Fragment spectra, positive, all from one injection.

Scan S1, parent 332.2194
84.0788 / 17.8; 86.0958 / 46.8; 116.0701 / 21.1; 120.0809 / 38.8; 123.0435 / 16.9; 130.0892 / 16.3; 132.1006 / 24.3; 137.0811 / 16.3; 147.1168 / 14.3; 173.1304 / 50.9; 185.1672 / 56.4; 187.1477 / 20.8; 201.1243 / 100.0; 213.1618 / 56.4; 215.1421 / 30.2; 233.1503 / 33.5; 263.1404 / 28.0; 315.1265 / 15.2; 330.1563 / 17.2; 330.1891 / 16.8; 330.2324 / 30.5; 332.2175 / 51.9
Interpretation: Ion C15H30N3O5+, likely [M+H]+ of C15H29N3O5; structure open. Confidence 0.95. It comes off at 2.4 min.
Peak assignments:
  332.2175 C15H30N3O5+ (precursor)
  233.1503 C10H21N2O4+ loss of C5H9NO
  213.1618 C11H21N2O2+ loss of C4H9NO3
  201.1243 C9H17N2O3+ loss of C6H13NO2
  187.1477 C14H19+ loss of CH11N3O5
  185.1672 C10H21N2O+ loss of C5H9NO4
  173.1304 C8H17N2O2+ loss of C7H13NO3
  147.1168 C11H15+ loss of C4H15N3O5
  137.0811 C5H13O4+ loss of C10H17N3O
  123.0435 C7H7O2+
  120.0809 C8H10N+
  116.0701 C5H10NO2+
  86.0958 C5H12N+

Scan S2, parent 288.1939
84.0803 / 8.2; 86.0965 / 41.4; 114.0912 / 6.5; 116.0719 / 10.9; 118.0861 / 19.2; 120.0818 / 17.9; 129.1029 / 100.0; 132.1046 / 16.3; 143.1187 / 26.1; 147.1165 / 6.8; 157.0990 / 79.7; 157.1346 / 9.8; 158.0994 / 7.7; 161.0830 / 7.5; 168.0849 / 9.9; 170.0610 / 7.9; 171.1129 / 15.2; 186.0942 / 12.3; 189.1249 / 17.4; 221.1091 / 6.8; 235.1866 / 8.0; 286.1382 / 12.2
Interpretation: Ion C13H26N3O4+, likely [M+H]+ of C13H25N3O4; structure open. Confidence 0.94. It comes off at 2.3 min.
Possible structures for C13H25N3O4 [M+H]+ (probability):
  Gly-Val-Leu, CC(C)CC(NC(=O)C(NC(=O)CN)C(C)C)C(=O)O: 0.16
  Gly-Leu-Val, CC(C)CC(NC(=O)CN)C(=O)NC(C(=O)O)C(C)C: 0.11
  Gly-Val-Ile, CCC(C)C(NC(=O)C(NC(=O)CN)C(C)C)C(=O)O: 0.09
  Gly-Ile-Val, CCC(C)C(NC(=O)CN)C(=O)NC(C(=O)O)C(C)C: 0.07
  not listed: 0.57
Peak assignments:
  189.1249 C8H17N2O3+ loss of C5H9NO
  171.1129 C8H15N2O2+ loss of C5H11NO2
  161.0830 C7H13O4+ loss of C6H13N3
  157.1346 C8H17N2O+ loss of C5H9NO3
  157.0990 C7H13N2O2+ loss of C6H13NO2
  147.1165 C11H15+ loss of C2H11N3O4
  143.1187 C7H15N2O+ loss of C6H11NO3
  129.1029 C6H13N2O+ loss of C7H13NO3
  120.0818 C8H10N+ loss of C5H16N2O4
  118.0861 C5H12NO2+ loss of C8H14N2O2
  116.0719 C5H10NO2+ loss of C8H16N2O2
  114.0912 C6H12NO+ loss of C7H14N2O3
  86.0965 C5H12N+
  84.0803 C5H10N+

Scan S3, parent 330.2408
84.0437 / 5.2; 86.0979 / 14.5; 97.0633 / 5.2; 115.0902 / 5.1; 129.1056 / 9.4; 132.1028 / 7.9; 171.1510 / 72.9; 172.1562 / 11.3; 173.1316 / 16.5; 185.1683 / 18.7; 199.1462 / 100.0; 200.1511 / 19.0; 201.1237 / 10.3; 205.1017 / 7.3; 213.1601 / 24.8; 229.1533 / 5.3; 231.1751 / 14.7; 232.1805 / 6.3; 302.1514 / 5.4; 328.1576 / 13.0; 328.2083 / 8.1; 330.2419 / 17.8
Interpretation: Ion C16H32N3O4+, likely [M+H]+ of C16H31N3O4; structure open. Confidence 0.96. It comes off at 2.6 min.
Possible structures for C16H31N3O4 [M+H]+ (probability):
  Val-Val-Ile, CCC(C)C(NC(=O)C(NC(=O)C(N)C(C)C)C(C)C)C(=O)O: 0.16
  Val-Val-Leu, CC(C)CC(NC(=O)C(NC(=O)C(N)C(C)C)C(C)C)C(=O)O: 0.12
  not listed: 0.72
Peak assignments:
  330.2419 C16H32N3O4+ (precursor)
  229.1533 C11H21N2O3+ loss of C5H11NO
  213.1601 C11H21N2O2+ loss of C5H11NO2
  201.1237 C9H17N2O3+ loss of C7H15NO
  199.1462 C10H19N2O2+ loss of C6H13NO2
  173.1316 C13H17+ loss of C3H15N3O4
  171.1510 C9H19N2O+ loss of C7H13NO3
  132.1028 C6H14NO2+ loss of C10H18N2O2
  86.0979 C5H12N+
  84.0437 C4H6NO+

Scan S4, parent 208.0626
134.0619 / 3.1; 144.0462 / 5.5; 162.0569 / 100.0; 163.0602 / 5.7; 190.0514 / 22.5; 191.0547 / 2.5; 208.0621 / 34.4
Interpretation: Ion C10H10NO4+, likely [M+H]+ of C10H9NO4; structure open. Confidence 0.98. It comes off at 2.0 min.
Possible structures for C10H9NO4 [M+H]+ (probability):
  2-(6-hydroxy-2-oxo-1,3-dihydroindol-3-yl)acetic acid, O=C(O)CC1C(=O)Nc2cc(O)ccc21: 0.08
  2-(7-hydroxy-2-oxo-1,3-dihydroindol-3-yl)acetic acid, O=C(O)CC1C(=O)Nc2c(O)cccc21: 0.07
  2-(5-hydroxy-2-oxo-1,3-dihydroindol-3-yl)acetic acid, O=C(O)CC1C(=O)Nc2ccc(O)cc21 (in silico): 0.05
  not listed: 0.80
Peak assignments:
  208.0621 C10H10NO4+ (precursor)
  190.0514 C10H8NO3+ loss of H2O
  162.0569 C9H8NO2+ loss of CH2O2
  144.0462 C9H6NO+ loss of CH2O2 + H2O

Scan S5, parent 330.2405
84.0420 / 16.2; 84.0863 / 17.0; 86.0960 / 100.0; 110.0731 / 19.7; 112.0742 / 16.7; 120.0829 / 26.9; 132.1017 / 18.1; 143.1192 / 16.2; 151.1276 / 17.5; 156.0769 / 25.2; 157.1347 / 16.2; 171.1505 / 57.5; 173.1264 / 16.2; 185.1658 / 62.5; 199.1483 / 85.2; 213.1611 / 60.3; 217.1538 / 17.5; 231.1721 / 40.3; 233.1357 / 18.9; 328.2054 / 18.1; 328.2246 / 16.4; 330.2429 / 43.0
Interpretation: Ion C16H32N3O4+, likely [M+H]+ of C16H31N3O4; structure open. Confidence 0.92. It comes off at 2.5 min.
Possible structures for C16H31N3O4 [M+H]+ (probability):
  Leu-Val-Val, CC(C)CC(N)C(=O)NC(C(=O)NC(C(=O)O)C(C)C)C(C)C: 0.08
  Ile-Val-Val, CCC(C)C(N)C(=O)NC(C(=O)NC(C(=O)O)C(C)C)C(C)C: 0.04
  not listed: 0.88
Peak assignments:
  330.2429 C16H32N3O4+ (precursor)
  231.1721 C11H23N2O3+ loss of C5H9NO
  217.1538 C10H21N2O3+ loss of C6H11NO
  213.1611 C11H21N2O2+ loss of C5H11NO2
  199.1483 C15H19+ loss of CH13N3O4
  185.1658 C10H21N2O+ loss of C6H11NO3
  171.1505 C9H19N2O+ loss of C7H13NO3
  157.1347 C8H17N2O+ loss of C8H15NO3
  156.0769 C6H10N3O2+ loss of C10H22O2
  143.1192 C7H15N2O+ loss of C9H17NO3
  132.1017 C6H14NO2+ loss of C10H18N2O2
  120.0829 C8H10N+
  86.0960 C5H12N+

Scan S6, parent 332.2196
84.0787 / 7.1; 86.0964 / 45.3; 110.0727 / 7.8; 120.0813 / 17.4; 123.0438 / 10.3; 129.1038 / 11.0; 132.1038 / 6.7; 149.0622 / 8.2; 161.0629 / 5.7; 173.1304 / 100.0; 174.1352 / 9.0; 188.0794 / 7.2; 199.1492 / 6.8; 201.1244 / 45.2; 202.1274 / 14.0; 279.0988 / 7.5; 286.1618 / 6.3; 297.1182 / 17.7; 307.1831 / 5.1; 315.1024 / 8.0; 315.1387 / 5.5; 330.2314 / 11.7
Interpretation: Ion C15H30N3O5+, likely [M+H]+ of C15H29N3O5; structure open. Class: Carboxylic acids and derivatives. Confidence 0.93. It comes off at 2.7 min.
Possible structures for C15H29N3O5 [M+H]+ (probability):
  Ser-Leu-Leu, CC(C)CC(NC(=O)C(CC(C)C)NC(=O)C(N)CO)C(=O)O: 0.23
  Ser-Leu-Ile, CCC(C)C(NC(=O)C(CC(C)C)NC(=O)C(N)CO)C(=O)O: 0.09
  Ser-Ile-Leu, CCC(C)C(NC(=O)C(N)CO)C(=O)NC(CC(C)C)C(=O)O: 0.07
  Ser-Ile-Ile, CCC(C)C(NC(=O)C(NC(=O)C(N)CO)C(C)CC)C(=O)O: 0.05
  not listed: 0.56
Peak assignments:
  201.1244 C9H17N2O3+ loss of C6H13NO2
  173.1304 C8H17N2O2+ loss of C7H13NO3
  149.0622 C9H9O2+ loss of C6H21N3O3
  132.1038 C6H14NO2+
  129.1038 C6H13N2O+
  123.0438 C7H7O2+
  120.0813 C8H10N+
  110.0727 C5H8N3+
  86.0964 C5H12N+

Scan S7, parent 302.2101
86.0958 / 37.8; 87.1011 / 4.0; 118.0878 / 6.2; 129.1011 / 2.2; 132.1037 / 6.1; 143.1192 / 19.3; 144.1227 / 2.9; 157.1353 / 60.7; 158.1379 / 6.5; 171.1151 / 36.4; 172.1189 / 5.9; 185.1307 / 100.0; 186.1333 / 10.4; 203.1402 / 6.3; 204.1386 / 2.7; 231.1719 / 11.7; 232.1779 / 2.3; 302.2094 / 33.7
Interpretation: Ion C14H28N3O4+, likely [M+H]+ of C14H27N3O4; structure open. Confidence 0.99. It comes off at 2.3 min.
Possible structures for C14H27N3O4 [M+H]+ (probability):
  Ala-Leu-Val, CC(C)CC(NC(=O)C(C)N)C(=O)NC(C(=O)O)C(C)C: 0.18
  Ala-Ile-Val, CCC(C)C(NC(=O)C(C)N)C(=O)NC(C(=O)O)C(C)C: 0.09
  Ala-Val-Leu, CC(C)CC(NC(=O)C(NC(=O)C(C)N)C(C)C)C(=O)O: 0.03
  not listed: 0.70
Peak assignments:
  302.2094 C14H28N3O4+ (precursor)
  231.1719 C11H23N2O3+ loss of C3H5NO
  203.1402 C9H19N2O3+ loss of C5H9NO
  185.1307 C9H17N2O2+ loss of C5H11NO2
  171.1151 C8H15N2O2+ loss of C6H13NO2
  157.1353 C8H17N2O+ loss of C6H11NO3
  143.1192 C7H15N2O+ loss of C7H13NO3
  132.1037 C6H14NO2+ loss of C8H14N2O2
  118.0878 C5H12NO2+ loss of C9H16N2O2
  86.0958 C5H12N+

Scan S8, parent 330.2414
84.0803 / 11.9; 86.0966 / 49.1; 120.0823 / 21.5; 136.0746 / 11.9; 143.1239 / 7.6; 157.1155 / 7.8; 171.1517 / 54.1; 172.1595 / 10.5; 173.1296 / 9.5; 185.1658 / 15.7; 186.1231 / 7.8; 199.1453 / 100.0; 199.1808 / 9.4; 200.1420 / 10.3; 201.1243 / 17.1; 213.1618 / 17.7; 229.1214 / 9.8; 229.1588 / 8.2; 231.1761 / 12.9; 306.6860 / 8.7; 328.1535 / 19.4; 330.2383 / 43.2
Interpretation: Ion C16H32N3O4+, likely [M+H]+ of C16H31N3O4; structure open. Confidence 0.93. It comes off at 2.5 min.
Possible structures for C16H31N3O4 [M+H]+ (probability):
  Val-Val-Ile, CCC(C)C(NC(=O)C(NC(=O)C(N)C(C)C)C(C)C)C(=O)O: 0.15
  Val-Val-Leu, CC(C)CC(NC(=O)C(NC(=O)C(N)C(C)C)C(C)C)C(=O)O: 0.12
  not listed: 0.73
Peak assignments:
  330.2383 C16H32N3O4+ (precursor)
  229.1214 C10H17N2O4+ loss of C6H15N
  213.1618 C11H21N2O2+ loss of C5H11NO2
  201.1243 C9H17N2O3+ loss of C7H15NO
  199.1808 C11H23N2O+ loss of C5H9NO3
  199.1453 C10H19N2O2+ loss of C6H13NO2
  186.1231 C8H16N3O2+ loss of C8H16O2
  185.1658 C10H21N2O+ loss of C6H11NO3
  173.1296 C8H17N2O2+ loss of C8H15NO2
  171.1517 C9H19N2O+ loss of C7H13NO3
  136.0746 C8H10NO+ loss of C8H22N2O3
  120.0823 C8H10N+
  86.0966 C5H12N+
  84.0803 C5H10N+

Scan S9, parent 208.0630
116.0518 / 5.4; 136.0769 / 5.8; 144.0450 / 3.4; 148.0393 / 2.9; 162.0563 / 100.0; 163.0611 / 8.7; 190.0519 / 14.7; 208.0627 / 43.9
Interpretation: Ion C10H10NO4+, likely [M+H]+ of C10H9NO4; structure open. Confidence 0.97. It comes off at 2.0 min.
Possible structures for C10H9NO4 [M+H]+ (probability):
  2-(6-hydroxy-2-oxo-1,3-dihydroindol-3-yl)acetic acid, O=C(O)CC1C(=O)Nc2cc(O)ccc21: 0.08
  2-(7-hydroxy-2-oxo-1,3-dihydroindol-3-yl)acetic acid, O=C(O)CC1C(=O)Nc2c(O)cccc21: 0.07
  2-(5-hydroxy-2-oxo-1,3-dihydroindol-3-yl)acetic acid, O=C(O)CC1C(=O)Nc2ccc(O)cc21 (in silico): 0.05
  not listed: 0.80
Peak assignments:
  208.0627 C10H10NO4+ (precursor)
  190.0519 C10H8NO3+ loss of H2O
  162.0563 C9H8NO2+ loss of CH2O2
  136.0769 C8H10NO+ loss of C2O3
  116.0518 C8H6N+ loss of C2H4O4

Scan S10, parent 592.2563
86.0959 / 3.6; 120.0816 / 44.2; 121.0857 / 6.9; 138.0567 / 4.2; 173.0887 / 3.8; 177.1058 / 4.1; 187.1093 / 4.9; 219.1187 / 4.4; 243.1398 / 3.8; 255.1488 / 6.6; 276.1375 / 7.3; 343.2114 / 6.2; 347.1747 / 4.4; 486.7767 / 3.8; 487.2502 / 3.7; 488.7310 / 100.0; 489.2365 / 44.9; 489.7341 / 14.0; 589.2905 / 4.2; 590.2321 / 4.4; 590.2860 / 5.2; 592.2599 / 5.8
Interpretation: Unknown. It comes off at 2.1 min.

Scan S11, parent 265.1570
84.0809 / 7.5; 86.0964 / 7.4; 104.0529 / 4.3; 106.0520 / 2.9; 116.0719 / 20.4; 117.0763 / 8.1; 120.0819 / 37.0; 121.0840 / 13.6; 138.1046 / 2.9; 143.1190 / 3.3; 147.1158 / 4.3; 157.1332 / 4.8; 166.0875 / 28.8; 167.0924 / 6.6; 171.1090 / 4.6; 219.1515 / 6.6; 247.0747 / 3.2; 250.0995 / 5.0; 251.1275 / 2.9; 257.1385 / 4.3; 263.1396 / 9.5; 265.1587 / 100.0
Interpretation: Ion C14H21N2O3+, likely [M+H]+ of C14H20N2O3; structure open. Class: Carboxylic acids and derivatives. Confidence 0.92. It comes off at 2.2 min.
Possible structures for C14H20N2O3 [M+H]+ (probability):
  Valylphenylalanine, CC(C)C(N)C(=O)NC(Cc1ccccc1)C(=O)O: 0.30
  not listed: 0.70
Peak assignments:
  265.1587 C14H21N2O3+ (precursor)
  219.1515 C13H19N2O+ loss of CH2O2
  166.0875 C9H12NO2+ loss of C5H9NO
  157.1332 C8H17N2O+ loss of C6H4O2
  147.1158 C11H15+ loss of C3H6N2O3
  143.1190 C7H15N2O+ loss of C7H6O2
  120.0819 C8H10N+ loss of C6H11NO3
  116.0719 C5H10NO2+ loss of C9H11NO
  106.0520 C3H8NO3+ loss of C11H13N
  86.0964 C5H12N+ loss of C9H9NO3
  84.0809 C5H10N+ loss of C9H11NO3

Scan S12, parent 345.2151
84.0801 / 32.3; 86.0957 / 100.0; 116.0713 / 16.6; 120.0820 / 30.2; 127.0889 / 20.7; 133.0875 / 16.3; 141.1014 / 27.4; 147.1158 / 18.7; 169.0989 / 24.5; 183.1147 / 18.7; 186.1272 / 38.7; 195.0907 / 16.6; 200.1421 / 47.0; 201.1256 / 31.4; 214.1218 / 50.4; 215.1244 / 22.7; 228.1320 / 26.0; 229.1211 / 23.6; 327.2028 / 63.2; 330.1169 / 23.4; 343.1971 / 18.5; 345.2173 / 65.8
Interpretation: Ion C15H29N4O5+, likely [M+H]+ of C15H28N4O5; structure open. Confidence 0.92. It comes off at 2.2 min.
Peak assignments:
  345.2173 C15H29N4O5+ (precursor)
  327.2028 C15H27N4O4+ loss of H2O
  229.1211 C10H17N2O4+ loss of C5H12N2O
  201.1256 C9H17N2O3+ loss of C6H12N2O2
  186.1272 C13H16N+ loss of C2H13N3O5
  183.1147 C9H15N2O2+ loss of C6H14N2O3
  169.0989 C8H13N2O2+ loss of C7H16N2O3
  147.1158 C11H15+ loss of C4H14N4O5
  141.1014 C7H13N2O+
  133.0875 C6H13O3+
  127.0889 C6H11N2O+
  120.0820 C8H10N+
  116.0713 C5H10NO2+
  86.0957 C5H12N+
  84.0801 C5H10N+

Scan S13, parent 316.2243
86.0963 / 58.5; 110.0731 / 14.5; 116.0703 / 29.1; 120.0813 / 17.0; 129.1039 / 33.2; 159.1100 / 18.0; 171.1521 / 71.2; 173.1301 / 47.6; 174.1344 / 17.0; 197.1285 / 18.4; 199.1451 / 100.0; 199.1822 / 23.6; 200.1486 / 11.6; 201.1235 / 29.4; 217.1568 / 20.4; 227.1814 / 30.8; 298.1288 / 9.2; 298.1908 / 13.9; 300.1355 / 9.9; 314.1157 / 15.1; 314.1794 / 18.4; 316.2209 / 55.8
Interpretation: Ion C15H30N3O4+, likely [M+H]+ of C15H29N3O4; structure open. Confidence 0.93. It comes off at 2.2 min.
Peak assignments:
  316.2209 C15H30N3O4+ (precursor)
  217.1568 C10H21N2O3+ loss of C5H9NO
  201.1235 C9H17N2O3+ loss of C6H13NO
  199.1822 C11H23N2O+ loss of C4H7NO3
  199.1451 C10H19N2O2+ loss of C5H11NO2
  197.1285 C10H17N2O2+ loss of C5H13NO2
  173.1301 C8H17N2O2+ loss of C7H13NO2
  171.1521 C9H19N2O+ loss of C6H11NO3
  129.1039 C6H13N2O+ loss of C9H17NO3
  120.0813 C8H10N+ loss of C7H20N2O4
  116.0703 C5H10NO2+
  86.0963 C5H12N+

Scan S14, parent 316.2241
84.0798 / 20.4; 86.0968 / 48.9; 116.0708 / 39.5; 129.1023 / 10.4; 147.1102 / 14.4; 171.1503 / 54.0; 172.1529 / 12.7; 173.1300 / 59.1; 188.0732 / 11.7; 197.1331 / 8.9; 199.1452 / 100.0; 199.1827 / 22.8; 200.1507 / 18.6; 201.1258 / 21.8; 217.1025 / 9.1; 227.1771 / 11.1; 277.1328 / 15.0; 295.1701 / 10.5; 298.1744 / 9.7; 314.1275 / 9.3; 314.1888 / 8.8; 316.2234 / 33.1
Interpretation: Ion C15H30N3O4+, likely [M+H]+ of C15H29N3O4; structure open. Confidence 0.91. It comes off at 2.1 min.
Peak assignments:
  316.2234 C15H30N3O4+ (precursor)
  227.1771 C12H23N2O2+ loss of C3H7NO2
  201.1258 C9H17N2O3+ loss of C6H13NO
  199.1827 C11H23N2O+ loss of C4H7NO3
  199.1452 C10H19N2O2+ loss of C5H11NO2
  173.1300 C8H17N2O2+ loss of C7H13NO2
  171.1503 C9H19N2O+ loss of C6H11NO3
  129.1023 C6H13N2O+ loss of C9H17NO3
  116.0708 C5H10NO2+
  86.0968 C5H12N+
  84.0798 C5H10N+

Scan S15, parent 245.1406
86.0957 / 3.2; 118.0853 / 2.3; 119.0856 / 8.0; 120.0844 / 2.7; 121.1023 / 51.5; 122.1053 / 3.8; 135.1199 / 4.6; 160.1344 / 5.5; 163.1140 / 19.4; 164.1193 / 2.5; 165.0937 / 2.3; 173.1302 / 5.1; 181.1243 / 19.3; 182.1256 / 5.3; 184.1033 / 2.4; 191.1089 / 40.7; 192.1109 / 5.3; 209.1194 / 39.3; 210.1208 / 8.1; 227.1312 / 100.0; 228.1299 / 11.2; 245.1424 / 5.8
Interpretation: Ion C12H21O5+, likely [M+H]+ of C12H20O5; structure open. Confidence 0.95. It comes off at 2.7 min.
Peak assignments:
  245.1424 C12H21O5+ (precursor)
  227.1312 C12H19O4+ loss of H2O
  209.1194 C12H17O3+ loss of 2 H2O
  191.1089 C12H15O2+ loss of 3 H2O
  181.1243 C11H17O2+ loss of CH2O2 + H2O
  163.1140 C11H15O+ loss of CH6O4
  121.1023 C9H13+ loss of C3H8O5
  119.0856 C9H11+ loss of C3H10O5

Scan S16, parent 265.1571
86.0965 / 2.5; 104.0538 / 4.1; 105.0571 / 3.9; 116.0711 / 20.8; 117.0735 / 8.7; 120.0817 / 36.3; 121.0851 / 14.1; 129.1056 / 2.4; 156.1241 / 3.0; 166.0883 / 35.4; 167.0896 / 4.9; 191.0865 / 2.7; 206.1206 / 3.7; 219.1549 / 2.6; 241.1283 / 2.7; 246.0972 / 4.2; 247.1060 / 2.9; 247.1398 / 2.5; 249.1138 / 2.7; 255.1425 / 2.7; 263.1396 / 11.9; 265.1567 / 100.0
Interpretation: Ion C14H21N2O3+, likely [M+H]+ of C14H20N2O3; structure open. Class: Carboxylic acids and derivatives. Confidence 0.92. It comes off at 2.2 min.
Possible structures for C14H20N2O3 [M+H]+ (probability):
  Valylphenylalanine, CC(C)C(N)C(=O)NC(Cc1ccccc1)C(=O)O: 0.30
  not listed: 0.70
Peak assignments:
  265.1567 C14H21N2O3+ (precursor)
  206.1206 C12H16NO2+ loss of C2H5NO
  166.0883 C9H12NO2+ loss of C5H9NO
  120.0817 C8H10N+ loss of C6H11NO3
  116.0711 C5H10NO2+ loss of C9H11NO
  86.0965 C5H12N+ loss of C9H9NO3

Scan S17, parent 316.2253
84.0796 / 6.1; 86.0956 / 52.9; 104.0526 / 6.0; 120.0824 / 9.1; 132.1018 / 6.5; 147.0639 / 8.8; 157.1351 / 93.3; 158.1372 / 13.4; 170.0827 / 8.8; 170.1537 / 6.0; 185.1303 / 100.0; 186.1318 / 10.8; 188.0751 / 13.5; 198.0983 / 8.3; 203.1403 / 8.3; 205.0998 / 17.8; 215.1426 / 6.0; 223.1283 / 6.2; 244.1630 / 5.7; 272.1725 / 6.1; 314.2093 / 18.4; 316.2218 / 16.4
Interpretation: Ion C15H30N3O4+, likely [M+H]+ of C15H29N3O4; structure open. Confidence 0.94. It comes off at 2.7 min.
Possible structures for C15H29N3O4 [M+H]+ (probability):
  Ala-Leu-Leu, CC(C)CC(NC(=O)C(CC(C)C)NC(=O)C(C)N)C(=O)O: 0.06
  Ala-Ile-Ile, CCC(C)C(NC(=O)C(NC(=O)C(C)N)C(C)CC)C(=O)O: 0.04
  Ala-Leu-Ile, CCC(C)C(NC(=O)C(CC(C)C)NC(=O)C(C)N)C(=O)O: 0.03
  Ala-Ile-Leu, CCC(C)C(NC(=O)C(C)N)C(=O)NC(CC(C)C)C(=O)O: 0.03
  not listed: 0.84
Peak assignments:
  316.2218 C15H30N3O4+ (precursor)
  203.1403 C9H19N2O3+ loss of C6H11NO
  185.1303 C9H17N2O2+ loss of C6H13NO2
  170.1537 C10H20NO+ loss of C5H10N2O3
  170.0827 C8H12NO3+ loss of C7H18N2O
  157.1351 C8H17N2O+ loss of C7H13NO3
  132.1018 C6H14NO2+ loss of C9H16N2O2
  120.0824 C8H10N+ loss of C7H20N2O4
  86.0956 C5H12N+
  84.0796 C5H10N+

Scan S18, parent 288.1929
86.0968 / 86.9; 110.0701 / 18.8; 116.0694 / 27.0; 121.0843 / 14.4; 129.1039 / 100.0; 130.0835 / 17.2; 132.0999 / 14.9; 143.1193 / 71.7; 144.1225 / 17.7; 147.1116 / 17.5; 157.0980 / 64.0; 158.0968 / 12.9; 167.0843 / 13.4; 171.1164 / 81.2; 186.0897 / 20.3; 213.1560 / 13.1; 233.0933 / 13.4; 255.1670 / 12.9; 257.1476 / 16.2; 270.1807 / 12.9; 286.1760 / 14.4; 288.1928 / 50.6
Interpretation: Ion C13H26N3O4+, likely [M+H]+ of C13H25N3O4; structure open. Confidence 0.93. It comes off at 2.2 min.
Possible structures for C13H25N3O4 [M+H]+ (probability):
  Gly-Val-Leu, CC(C)CC(NC(=O)C(NC(=O)CN)C(C)C)C(=O)O: 0.16
  Gly-Leu-Val, CC(C)CC(NC(=O)CN)C(=O)NC(C(=O)O)C(C)C: 0.11
  Gly-Val-Ile, CCC(C)C(NC(=O)C(NC(=O)CN)C(C)C)C(=O)O: 0.09
  Gly-Ile-Val, CCC(C)C(NC(=O)CN)C(=O)NC(C(=O)O)C(C)C: 0.07
  not listed: 0.57
Peak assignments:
  288.1928 C13H26N3O4+ (precursor)
  270.1807 C13H24N3O3+ loss of H2O
  158.0968 C11H12N+ loss of C2H14N2O4
  157.0980 C7H13N2O2+ loss of C6H13NO2
  143.1193 C7H15N2O+ loss of C6H11NO3
  129.1039 C6H13N2O+ loss of C7H13NO3
  116.0694 C5H10NO2+ loss of C8H16N2O2
  110.0701 C5H8N3+ loss of C8H18O4
  86.0968 C5H12N+

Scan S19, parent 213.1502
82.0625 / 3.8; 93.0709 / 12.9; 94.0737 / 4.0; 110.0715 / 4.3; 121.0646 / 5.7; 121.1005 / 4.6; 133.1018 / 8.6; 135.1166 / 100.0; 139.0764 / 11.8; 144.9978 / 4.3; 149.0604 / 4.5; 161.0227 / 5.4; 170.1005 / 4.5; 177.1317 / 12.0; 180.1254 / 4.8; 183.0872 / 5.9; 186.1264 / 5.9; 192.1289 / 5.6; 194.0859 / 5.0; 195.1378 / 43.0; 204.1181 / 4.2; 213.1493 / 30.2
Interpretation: Ion C12H21O3+, likely [M+H]+ of C12H20O3; structure open. Confidence 0.92. It comes off at 2.7 min.
Possible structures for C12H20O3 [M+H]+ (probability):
  cucurbic acid, CCC=CCC1C(O)CCC1CC(=O)O: 0.26
  not listed: 0.74
Peak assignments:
  213.1493 C12H21O3+ (precursor)
  195.1378 C12H19O2+ loss of H2O
  139.0764 C8H11O2+ loss of C4H10O
  135.1166 C10H15+ loss of C2H6O3
  133.1018 C10H13+ loss of C2H8O3
  121.1005 C9H13+ loss of C3H8O3
  93.0709 C7H9+ loss of C5H12O3

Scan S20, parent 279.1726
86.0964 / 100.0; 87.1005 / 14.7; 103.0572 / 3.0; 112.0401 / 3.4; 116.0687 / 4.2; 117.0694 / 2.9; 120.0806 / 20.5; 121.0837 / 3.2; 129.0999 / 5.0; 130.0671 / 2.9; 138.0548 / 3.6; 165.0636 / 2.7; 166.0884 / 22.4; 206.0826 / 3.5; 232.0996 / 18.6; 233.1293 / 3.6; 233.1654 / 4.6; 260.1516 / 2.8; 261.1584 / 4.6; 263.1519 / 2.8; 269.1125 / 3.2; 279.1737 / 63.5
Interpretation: Ion C15H23N2O3+, likely [M+H]+ of C15H22N2O3; structure open. Class: Carboxylic acids and derivatives. Confidence 0.95. It comes off at 2.6 min.
Possible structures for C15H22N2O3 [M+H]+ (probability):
  H-Leu-Phe-OH, CC(C)CC(N)C(=O)NC(Cc1ccccc1)C(=O)O: 0.15
  H-Ile-Phe, CCC(C)C(N)C(=O)NC(Cc1ccccc1)C(=O)O: 0.06
  not listed: 0.79
Peak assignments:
  279.1737 C15H23N2O3+ (precursor)
  261.1584 C15H21N2O2+ loss of H2O
  233.1654 C14H21N2O+ loss of CH2O2
  166.0884 C9H12NO2+ loss of C6H11NO
  120.0806 C8H10N+ loss of C7H13NO3
  86.0964 C5H12N+ loss of C10H11NO3

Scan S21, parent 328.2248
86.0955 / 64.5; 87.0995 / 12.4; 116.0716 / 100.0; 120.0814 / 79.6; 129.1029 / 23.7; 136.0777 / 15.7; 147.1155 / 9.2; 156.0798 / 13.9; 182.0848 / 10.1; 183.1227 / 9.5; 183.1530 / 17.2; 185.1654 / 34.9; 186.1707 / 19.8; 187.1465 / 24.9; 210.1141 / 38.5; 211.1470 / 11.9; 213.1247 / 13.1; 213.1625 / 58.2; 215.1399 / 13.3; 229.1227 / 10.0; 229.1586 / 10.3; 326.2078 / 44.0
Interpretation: Ion C16H30N3O4+, likely [M+H]+ of C16H29N3O4; structure open. Confidence 0.94. It comes off at 2.2 min.
Peak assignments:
  215.1399 C10H19N2O3+ loss of C6H11NO
  213.1625 C11H21N2O2+ loss of C5H9NO2
  213.1247 C10H17N2O3+ loss of C6H13NO
  211.1470 C11H19N2O2+ loss of C5H11NO2
  210.1141 C11H16NO3+ loss of C5H14N2O
  187.1465 C9H19N2O2+ loss of C7H11NO2
  185.1654 C10H21N2O+ loss of C6H9NO3
  156.0798 C11H10N+ loss of C5H20N2O4
  136.0777 C8H10NO+ loss of C8H20N2O3
  129.1029 C6H13N2O+ loss of C10H17NO3
  120.0814 C8H10N+
  116.0716 C5H10NO2+
  86.0955 C5H12N+

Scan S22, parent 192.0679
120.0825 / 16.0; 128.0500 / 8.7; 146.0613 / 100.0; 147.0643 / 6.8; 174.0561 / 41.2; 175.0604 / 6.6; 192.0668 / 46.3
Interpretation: The ion is C10H10NO3+. Class: Indoles and derivatives. Confidence 1.00. It comes off at 2.5 min.
Peak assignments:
  192.0668 C10H10NO3+ (precursor)
  174.0561 C10H8NO2+ loss of H2O
  146.0613 C9H8NO+ loss of CH2O2
  128.0500 C9H6N+ loss of CH2O2 + H2O
  120.0825 C8H10N+ loss of C2O3

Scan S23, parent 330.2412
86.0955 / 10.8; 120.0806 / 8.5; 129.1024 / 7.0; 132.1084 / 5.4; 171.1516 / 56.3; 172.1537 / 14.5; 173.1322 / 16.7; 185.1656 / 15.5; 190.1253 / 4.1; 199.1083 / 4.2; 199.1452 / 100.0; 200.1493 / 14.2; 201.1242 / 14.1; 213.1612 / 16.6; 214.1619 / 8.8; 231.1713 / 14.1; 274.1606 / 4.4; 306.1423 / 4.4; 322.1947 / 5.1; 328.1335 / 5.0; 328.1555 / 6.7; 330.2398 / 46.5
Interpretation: Ion C16H32N3O4+, likely [M+H]+ of C16H31N3O4; structure open. Confidence 0.97. It comes off at 2.6 min.
Possible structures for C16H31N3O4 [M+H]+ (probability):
  Val-Val-Ile, CCC(C)C(NC(=O)C(NC(=O)C(N)C(C)C)C(C)C)C(=O)O: 0.16
  Val-Val-Leu, CC(C)CC(NC(=O)C(NC(=O)C(N)C(C)C)C(C)C)C(=O)O: 0.12
  not listed: 0.72
Peak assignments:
  330.2398 C16H32N3O4+ (precursor)
  231.1713 C11H23N2O3+ loss of C5H9NO
  214.1619 C15H20N+ loss of CH12N2O4
  213.1612 C11H21N2O2+ loss of C5H11NO2
  201.1242 C9H17N2O3+ loss of C7H15NO
  199.1452 C10H19N2O2+ loss of C6H13NO2
  199.1083 C9H15N2O3+ loss of C7H17NO
  185.1656 C10H21N2O+ loss of C6H11NO3
  173.1322 C13H17+ loss of C3H15N3O4
  171.1516 C9H19N2O+ loss of C7H13NO3
  129.1024 C6H13N2O+
  120.0806 C8H10N+
  86.0955 C5H12N+

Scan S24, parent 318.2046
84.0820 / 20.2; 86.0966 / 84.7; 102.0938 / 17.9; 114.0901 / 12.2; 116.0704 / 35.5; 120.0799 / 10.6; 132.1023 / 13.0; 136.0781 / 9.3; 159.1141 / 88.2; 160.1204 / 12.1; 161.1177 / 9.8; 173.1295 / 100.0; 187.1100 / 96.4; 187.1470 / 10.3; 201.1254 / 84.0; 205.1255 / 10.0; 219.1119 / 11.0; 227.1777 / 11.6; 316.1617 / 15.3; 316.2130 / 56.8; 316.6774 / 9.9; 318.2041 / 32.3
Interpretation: Ion C14H28N3O5+, likely [M+H]+ of C14H27N3O5; structure open. Class: Carboxylic acids and derivatives. Confidence 0.97. It comes off at 2.3 min.
Peak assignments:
  318.2041 C14H28N3O5+ (precursor)
  227.1777 C12H23N2O2+ loss of C2H5NO3
  219.1119 C12H15N2O2+ loss of C2H13NO3
  205.1255 C13H17O2+ loss of CH11N3O3
  201.1254 C9H17N2O3+ loss of C5H11NO2
  187.1470 C9H19N2O2+ loss of C5H9NO3
  187.1100 C8H15N2O3+ loss of C6H13NO2
  173.1295 C8H17N2O2+ loss of C6H11NO3
  159.1141 C7H15N2O2+ loss of C7H13NO3
  136.0781 C8H10NO+ loss of C6H18N2O4
  132.1023 C6H14NO2+ loss of C8H14N2O3
  120.0799 C8H10N+ loss of C6H18N2O5
  116.0704 C5H10NO2+
  114.0901 C6H12NO+
  86.0966 C5H12N+
  84.0820 C5H10N+

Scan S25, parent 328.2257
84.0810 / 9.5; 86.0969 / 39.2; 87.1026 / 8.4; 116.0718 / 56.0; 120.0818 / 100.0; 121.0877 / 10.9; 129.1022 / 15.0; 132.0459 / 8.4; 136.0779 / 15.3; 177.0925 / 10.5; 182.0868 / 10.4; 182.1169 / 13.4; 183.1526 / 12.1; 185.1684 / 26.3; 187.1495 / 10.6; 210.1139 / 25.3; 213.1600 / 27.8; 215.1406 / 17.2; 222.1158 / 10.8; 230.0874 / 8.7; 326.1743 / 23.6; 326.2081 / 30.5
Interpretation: Ion C16H30N3O4+, likely [M+H]+ of C16H29N3O4; structure open. Confidence 0.94. It comes off at 2.2 min.
Peak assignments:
  215.1406 C10H19N2O3+ loss of C6H11NO
  213.1600 C11H21N2O2+ loss of C5H9NO2
  210.1139 C11H16NO3+ loss of C5H14N2O
  187.1495 C14H19+ loss of C2H11N3O4
  182.1169 C10H16NO2+ loss of C6H14N2O2
  177.0925 C11H13O2+ loss of C5H17N3O2
  136.0779 C8H10NO+ loss of C8H20N2O3
  132.0459 C8H6NO+ loss of C8H24N2O3
  129.1022 C6H13N2O+ loss of C10H17NO3
  120.0818 C8H10N+
  116.0718 C5H10NO2+
  86.0969 C5H12N+
  84.0810 C5H10N+

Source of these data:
Species: Mus musculus
Instrument: maXis
Preparation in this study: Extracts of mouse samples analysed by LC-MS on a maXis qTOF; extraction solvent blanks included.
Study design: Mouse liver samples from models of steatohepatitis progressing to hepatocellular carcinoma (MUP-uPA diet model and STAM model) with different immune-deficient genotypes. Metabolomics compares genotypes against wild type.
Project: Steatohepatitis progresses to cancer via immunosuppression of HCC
Tags: HCC, NAFLD, NASH
Repository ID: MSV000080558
